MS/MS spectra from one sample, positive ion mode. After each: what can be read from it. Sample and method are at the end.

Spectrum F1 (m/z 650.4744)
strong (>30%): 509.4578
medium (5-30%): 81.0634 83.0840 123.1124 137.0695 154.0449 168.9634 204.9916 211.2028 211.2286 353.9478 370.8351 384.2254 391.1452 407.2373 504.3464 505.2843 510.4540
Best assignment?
[M+H]+ of PE 29:0, C34H68NO8P (rule-based lipid annotation). RT 8.1 min.
Assigned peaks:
509.4578 = C32H61O4+
504.3464 = C26H51NO6P+
83.0840 = C6H11+

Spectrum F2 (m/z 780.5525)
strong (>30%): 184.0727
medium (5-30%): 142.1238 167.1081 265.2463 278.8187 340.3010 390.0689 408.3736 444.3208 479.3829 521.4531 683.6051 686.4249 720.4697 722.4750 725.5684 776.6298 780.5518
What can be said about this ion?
[M+H]+ of PC 36:5, C44H78NO8P (rule-based lipid annotation). RT 8.7 min.
Assigned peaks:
780.5518 = C44H79NO8P+ precursor
722.4750 = C40H69NO8P+ (loss of C4H10)
521.4531 = C33H61O4+
444.3208 = C24H47NO4P+
340.3010 = C24H38N+

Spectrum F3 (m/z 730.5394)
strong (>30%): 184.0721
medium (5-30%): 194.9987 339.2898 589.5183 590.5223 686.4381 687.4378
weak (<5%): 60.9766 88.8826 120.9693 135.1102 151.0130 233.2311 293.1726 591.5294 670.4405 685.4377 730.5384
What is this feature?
The ion is C40H77NO8P+. RT 9.6 min.
Assigned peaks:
730.5384 = C40H77NO8P+ precursor
589.5183 = C38H69O4+
339.2898 = C21H39O3+
120.9693 = C2H2O4P+

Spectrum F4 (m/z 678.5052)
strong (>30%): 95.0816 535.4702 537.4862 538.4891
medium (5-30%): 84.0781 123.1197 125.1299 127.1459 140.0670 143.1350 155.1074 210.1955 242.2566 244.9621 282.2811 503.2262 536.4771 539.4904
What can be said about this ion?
The ion is C36H73NO8P+. Likely class: Glycerophospholipids. RT 8.0 min.
Assigned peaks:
537.4862 = C34H65O4+
536.4771 = C30H67NO4P+
535.4702 = C34H63O4+
155.1074 = C9H15O2+

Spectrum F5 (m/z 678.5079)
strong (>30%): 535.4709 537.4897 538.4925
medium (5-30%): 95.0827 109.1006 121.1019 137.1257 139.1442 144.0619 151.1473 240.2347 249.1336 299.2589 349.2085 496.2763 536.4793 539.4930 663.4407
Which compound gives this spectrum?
The ion is C36H73NO8P+. RT 8.4 min.
Assigned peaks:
537.4897 = C34H65O4+
536.4793 = C30H67NO4P+
535.4709 = C34H63O4+
299.2589 = C18H35O3+
151.1473 = C11H19+
121.1019 = C9H13+
109.1006 = C8H13+

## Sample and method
Study organism: Homo sapiens
Acquired on: maXis
Preparation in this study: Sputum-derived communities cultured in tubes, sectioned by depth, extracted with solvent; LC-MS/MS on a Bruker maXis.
Material: sputum culture section
Treatment: untreated
Project: 3D WinCF Tubes
Keywords: cystic fibrosis
Repository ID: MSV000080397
